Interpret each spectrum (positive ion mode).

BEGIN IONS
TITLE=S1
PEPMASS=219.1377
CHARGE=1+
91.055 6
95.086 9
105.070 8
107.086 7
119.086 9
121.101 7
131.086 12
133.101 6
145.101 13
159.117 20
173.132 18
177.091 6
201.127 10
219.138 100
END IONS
The ion is C14H19O2+. Observed at 9.8 min.

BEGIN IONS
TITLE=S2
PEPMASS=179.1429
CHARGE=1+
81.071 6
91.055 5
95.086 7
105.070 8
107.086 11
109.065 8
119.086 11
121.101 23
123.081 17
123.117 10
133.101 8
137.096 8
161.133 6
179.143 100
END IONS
Assigned ions: 137.096 C9H13O+, 123.117 C9H15+, 123.081 C8H11O+, 119.086 C9H11+, 109.065 C7H9O+, 107.086 C8H11+. C12H19O+; most likely C12H18O as [M+H]+. No structure assigned. Observed at 10.1 min.

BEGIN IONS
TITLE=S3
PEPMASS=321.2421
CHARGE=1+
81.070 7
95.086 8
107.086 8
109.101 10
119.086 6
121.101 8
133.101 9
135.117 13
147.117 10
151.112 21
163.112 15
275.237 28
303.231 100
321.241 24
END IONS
Assigned ions: 303.231 C20H31O2+, 275.237 C19H31O+. C20H33O3+; most likely C20H32O3 as [M+H]+. No structure assigned. Observed at 10.4 min.
Possible structures for C20H32O3 [M+H]+ (probability): 0.35 12,15-Epoxy-13,14-dimethyloctadeca-12,14,16-trienoic acid, CC=Cc1oc(CCCCCCCCCCC(=O)O)c(C)c1C; 0.06 6-Oxocativic acid, CC1=CC(=O)C2C(C)(C)CCCC2(C)C1CCC(C)CC(=O)O; 0.59 other

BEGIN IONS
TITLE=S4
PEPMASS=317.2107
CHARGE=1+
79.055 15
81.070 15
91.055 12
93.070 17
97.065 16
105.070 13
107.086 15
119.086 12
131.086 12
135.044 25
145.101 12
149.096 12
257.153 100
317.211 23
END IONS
C20H29O3+; most likely C20H28O3 as [M+H]+. No structure assigned. Observed at 10.2 min.

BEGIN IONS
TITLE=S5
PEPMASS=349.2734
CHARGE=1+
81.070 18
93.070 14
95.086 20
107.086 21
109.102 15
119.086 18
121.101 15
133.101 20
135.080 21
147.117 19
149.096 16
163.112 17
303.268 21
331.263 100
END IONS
The ion is C22H37O3+. Observed at 10.1 min.
Possible structures for C22H36O3 [M+H]+ (probability): 0.06 CC=Cc1oc(CCCCCCCCCCCCC(=O)O)c(C)c1C (in silico); 0.06 CCCC=Cc1oc(CCCCCCCCCCC(=O)O)c(C)c1C; 0.88 other

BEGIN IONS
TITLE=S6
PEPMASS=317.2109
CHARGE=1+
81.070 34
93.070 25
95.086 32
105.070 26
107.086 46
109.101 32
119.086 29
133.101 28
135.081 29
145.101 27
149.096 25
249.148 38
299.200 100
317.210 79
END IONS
The ion is C20H29O3+. Observed at 10.5 min.

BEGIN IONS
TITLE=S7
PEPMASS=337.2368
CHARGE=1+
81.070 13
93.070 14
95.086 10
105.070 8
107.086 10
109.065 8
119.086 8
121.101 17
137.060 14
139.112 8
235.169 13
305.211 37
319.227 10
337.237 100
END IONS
The ion is C20H33O4+. Observed at 10.5 min.

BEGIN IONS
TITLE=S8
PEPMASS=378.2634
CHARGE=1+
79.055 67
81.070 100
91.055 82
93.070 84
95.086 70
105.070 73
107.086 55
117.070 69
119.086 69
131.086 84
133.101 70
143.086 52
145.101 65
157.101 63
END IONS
Main product ions: 93.070 C7H9+, 91.055 C7H7+, 81.070 C6H9+. C22H36NO4+; most likely C22H32O4 as [M+NH4]+. No structure assigned. Observed at 10.0 min.
Possible structures for C22H32O4 [M+NH4]+ (probability): 0.48 Iloprost, CC#CCC(C)C(O)C=CC1C(O)CC2CC(=CCCCC(=O)O)CC21; 0.52 other

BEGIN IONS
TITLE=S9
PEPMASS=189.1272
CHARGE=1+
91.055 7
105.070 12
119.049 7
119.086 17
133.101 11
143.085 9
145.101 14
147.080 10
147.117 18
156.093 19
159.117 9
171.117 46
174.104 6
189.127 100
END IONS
Main product ions: 171.117 C13H15+, 147.117 C11H15+, 119.086 C9H11+, 105.070 C8H9+. The ion is C13H17O+. Observed at 10.0 min.

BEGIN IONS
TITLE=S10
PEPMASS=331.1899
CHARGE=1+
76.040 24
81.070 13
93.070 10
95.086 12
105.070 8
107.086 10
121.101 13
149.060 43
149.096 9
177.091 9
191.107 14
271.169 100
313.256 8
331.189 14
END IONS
Peaks explained: 271.169 C18H23O2+, 191.107 C12H15O2+, 149.060 C9H9O2+, 81.070 C6H9+. The ion is C20H27O4+. Observed at 10.3 min.

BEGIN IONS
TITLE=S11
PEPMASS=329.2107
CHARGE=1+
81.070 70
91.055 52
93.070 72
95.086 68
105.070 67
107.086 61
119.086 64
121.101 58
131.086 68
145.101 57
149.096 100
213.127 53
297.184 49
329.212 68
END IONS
Peaks explained: 149.096 C10H13O+, 93.070 C7H9+. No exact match. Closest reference: 4-Androsten-11beta-ol-3,17-dione, CC12CC(O)C3C(CCC4=CC(=O)CCC43C)C1CCC2=O ([M+H]+ 303.1955), shifted by +26.0157 (+C2H2). Formula C21H28O3, [M+H]+. The link is tentative. Observed at 10.5 min.

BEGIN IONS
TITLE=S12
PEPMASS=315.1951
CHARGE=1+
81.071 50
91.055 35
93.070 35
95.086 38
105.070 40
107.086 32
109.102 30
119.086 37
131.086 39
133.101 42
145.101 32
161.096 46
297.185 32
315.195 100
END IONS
The ion is C20H27O3+. Possibly formed in the source. Observed at 10.3 min.

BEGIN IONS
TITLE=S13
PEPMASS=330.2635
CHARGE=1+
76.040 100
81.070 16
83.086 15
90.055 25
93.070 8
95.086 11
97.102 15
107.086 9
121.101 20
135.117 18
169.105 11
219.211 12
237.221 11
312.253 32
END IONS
Main product ions: 312.253 C18H34NO3+, 135.117 C10H15+, 97.102 C7H13+, 83.086 C6H11+, 81.070 C6H9+, 76.040 C2H6NO2+. C18H35NO4, seen as [M+H]+. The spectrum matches 3-hydroxyhexadecanoyl glycine, CCCCCCCCCCCCCC(O)CC(=O)NCC(=O)O (MSI level 2). Chain, branch and double-bond positions are not determined. Compound class: Organic acids and derivatives / Carboxylic acids and derivatives. Observed at 10.4 min.

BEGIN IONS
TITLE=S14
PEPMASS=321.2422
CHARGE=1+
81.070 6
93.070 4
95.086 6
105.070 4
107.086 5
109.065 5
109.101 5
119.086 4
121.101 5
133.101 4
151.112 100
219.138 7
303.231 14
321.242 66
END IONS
C20H33O3+; most likely C20H32O3 as [M+H]+. No structure assigned. Observed at 10.2 min.
Possible structures for C20H32O3 [M+H]+ (probability): 0.35 11-(3,4-dimethyl-5-propylfuran-2-yl)undec-10-enoic acid, CCCc1oc(C=CCCCCCCCCC(=O)O)c(C)c1C; 0.16 6-Oxocativic acid, CC1=CC(=O)C2C(C)(C)CCCC2(C)C1CCC(C)CC(=O)O; 0.49 other

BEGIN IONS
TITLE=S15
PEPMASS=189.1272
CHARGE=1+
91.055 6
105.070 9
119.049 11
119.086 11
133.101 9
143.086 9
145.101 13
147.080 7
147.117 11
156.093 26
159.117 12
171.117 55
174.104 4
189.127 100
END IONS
The ion is C13H17O+. Observed at 9.9 min.

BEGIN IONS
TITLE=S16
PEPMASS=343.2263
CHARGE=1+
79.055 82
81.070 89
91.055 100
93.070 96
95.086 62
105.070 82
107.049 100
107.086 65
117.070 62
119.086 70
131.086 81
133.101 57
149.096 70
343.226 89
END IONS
Peaks explained: 107.049 C7H7O+, 91.055 C7H7+. The ion is C22H31O3+. Observed at 10.5 min.

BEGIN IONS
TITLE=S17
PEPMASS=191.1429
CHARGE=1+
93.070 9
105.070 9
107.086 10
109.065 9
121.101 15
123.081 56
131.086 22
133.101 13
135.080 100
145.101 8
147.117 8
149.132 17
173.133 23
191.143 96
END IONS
The ion is C13H19O+. Observed at 9.9 min.

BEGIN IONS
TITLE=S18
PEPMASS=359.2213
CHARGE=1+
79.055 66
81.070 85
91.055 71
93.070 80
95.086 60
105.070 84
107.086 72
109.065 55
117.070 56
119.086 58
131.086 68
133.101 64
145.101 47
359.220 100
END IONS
C22H31O4+; most likely C22H30O4 as [M+H]+. No structure assigned. Observed at 10.1 min.
Possible structures for C22H30O4 [M+H]+ (probability): 0.24 Canrenoic acid, CC12CCC(=O)C=C1C=CC1C2CCC2(C)C1CCC2(O)CCC(=O)O; 0.04 13-epi-13-J4-NeuroP, CCC1C(=O)C=CC1C=CC(O)CC=CCC=CCC=CCCC(=O)O; 0.72 other

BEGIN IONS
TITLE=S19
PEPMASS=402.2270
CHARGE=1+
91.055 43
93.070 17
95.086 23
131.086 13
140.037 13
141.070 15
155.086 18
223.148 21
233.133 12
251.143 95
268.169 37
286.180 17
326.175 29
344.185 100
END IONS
Assigned ions: 344.185 C20H26NO4+, 251.143 C18H19O+, 91.055 C7H7+. The ion is C23H32NO5+. Observed at 10.2 min.

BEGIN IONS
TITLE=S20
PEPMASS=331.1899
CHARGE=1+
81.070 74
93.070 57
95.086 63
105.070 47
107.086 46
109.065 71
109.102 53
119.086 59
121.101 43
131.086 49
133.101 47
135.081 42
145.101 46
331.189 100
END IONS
The ion is C20H27O4+. Observed at 10.1 min.

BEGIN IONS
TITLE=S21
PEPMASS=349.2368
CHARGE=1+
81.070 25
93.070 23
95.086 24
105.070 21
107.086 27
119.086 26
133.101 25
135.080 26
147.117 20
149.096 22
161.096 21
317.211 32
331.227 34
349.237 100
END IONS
The ion is C21H33O4+. Observed at 10.5 min.

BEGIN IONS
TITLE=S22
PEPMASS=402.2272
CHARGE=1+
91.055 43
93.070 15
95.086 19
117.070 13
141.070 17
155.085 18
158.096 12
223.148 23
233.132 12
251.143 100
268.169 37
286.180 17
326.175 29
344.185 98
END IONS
Fragments: 344.185 C20H26NO4+, 268.169 C18H22NO+, 251.143 C18H19O+, 91.055 C7H7+. The ion is C23H32NO5+. Observed at 10.1 min.

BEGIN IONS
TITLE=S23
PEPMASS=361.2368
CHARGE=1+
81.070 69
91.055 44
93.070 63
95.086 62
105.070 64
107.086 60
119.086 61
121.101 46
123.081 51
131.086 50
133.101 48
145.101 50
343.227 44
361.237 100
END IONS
The ion is C22H33O4+. Observed at 10.3 min.

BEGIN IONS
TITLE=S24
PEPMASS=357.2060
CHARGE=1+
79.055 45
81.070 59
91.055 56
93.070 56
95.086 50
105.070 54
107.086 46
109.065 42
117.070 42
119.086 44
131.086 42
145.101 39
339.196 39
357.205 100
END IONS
Fragment formulas: 93.070 C7H9+, 81.070 C6H9+. The ion is C22H29O4+. Observed at 10.1 min.

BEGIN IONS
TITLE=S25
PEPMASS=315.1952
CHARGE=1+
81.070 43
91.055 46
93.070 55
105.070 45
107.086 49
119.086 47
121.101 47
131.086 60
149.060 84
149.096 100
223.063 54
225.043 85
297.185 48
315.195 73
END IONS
The ion is C20H27O3+. Observed at 9.8 min.

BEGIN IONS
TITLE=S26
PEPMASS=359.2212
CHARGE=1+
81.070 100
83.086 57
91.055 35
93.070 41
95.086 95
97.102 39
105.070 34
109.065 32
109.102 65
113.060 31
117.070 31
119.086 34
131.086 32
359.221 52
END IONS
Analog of 7-ethenyl-1,4a,7-trimethyl-6-oxo-2,3,4,8,8a,9,10,10a-octahydrophenanthrene-1-carboxylic acid (C=CC1(C)CC2CCC3C(C)(C(=O)O)CCCC3(C)C2=CC1=O); mass difference +42.0106, +C2H2O. So [M+H]+ of C22H30O4. The link is tentative. Observed at 9.9 min.

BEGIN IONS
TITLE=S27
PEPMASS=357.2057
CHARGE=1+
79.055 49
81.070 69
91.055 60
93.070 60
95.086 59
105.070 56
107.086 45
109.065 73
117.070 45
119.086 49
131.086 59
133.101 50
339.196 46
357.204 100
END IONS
The ion is C22H29O4+. Observed at 10.2 min.

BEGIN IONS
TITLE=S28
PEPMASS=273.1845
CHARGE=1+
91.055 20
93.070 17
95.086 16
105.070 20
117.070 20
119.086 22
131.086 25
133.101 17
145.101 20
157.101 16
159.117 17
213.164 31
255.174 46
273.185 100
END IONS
The ion is C18H25O2+. Observed at 10.5 min.

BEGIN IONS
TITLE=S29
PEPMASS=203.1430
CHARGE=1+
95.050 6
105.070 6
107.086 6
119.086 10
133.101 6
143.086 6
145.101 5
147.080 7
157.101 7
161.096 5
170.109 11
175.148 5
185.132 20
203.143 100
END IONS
Level 3: related to the [M+H-H2O]+ ion of 8a-methyl-3,5-dimethylidene-dodecahydronaphtho[2,3-b]furan-2-one, C=C1C(=O)OC2CC3(C)CCCC(=C)C3CC12, with -C (-12.0000 Da). Ion formula C14H19O+. The link is tentative. Observed at 10.0 min.

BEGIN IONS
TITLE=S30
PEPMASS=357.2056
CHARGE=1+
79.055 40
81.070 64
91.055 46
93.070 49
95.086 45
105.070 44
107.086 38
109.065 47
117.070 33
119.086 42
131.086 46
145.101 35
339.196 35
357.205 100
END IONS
The ion is C22H29O4+. Observed at 9.9 min.

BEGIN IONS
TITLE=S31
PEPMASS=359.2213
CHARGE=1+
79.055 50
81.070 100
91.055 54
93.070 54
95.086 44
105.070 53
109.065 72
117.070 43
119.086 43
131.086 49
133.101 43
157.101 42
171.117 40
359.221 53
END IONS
C22H31O4+; most likely C22H30O4 as [M+H]+. No structure assigned. Observed at 10.0 min.
Possible structures for C22H30O4 [M+H]+ (probability): 0.24 Canrenoic acid, CC12CCC(=O)C=C1C=CC1C2CCC2(C)C1CCC2(O)CCC(=O)O; 0.04 13-epi-13-J4-NeuroP, CCC1C(=O)C=CC1C=CC(O)CC=CCC=CCC=CCCC(=O)O; 0.72 other

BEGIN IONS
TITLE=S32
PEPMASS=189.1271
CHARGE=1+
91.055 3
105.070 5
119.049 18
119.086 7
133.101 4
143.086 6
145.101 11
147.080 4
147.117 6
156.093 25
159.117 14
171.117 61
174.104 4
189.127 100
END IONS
The ion is C13H17O+. Observed at 9.8 min.

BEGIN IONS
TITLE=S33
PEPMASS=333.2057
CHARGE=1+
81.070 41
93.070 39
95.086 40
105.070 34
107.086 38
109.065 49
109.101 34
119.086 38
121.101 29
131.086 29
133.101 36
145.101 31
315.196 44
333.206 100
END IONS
Peaks explained: 315.196 C20H27O3+, 109.065 C7H9O+. The ion is C20H29O4+. Observed at 10.0 min.

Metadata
Source given for the study: environmental samples
Mass spectrometer: Q Exactive
Method: IODA acquisition, positive mode
Material: seawater dissolved organic matter
Data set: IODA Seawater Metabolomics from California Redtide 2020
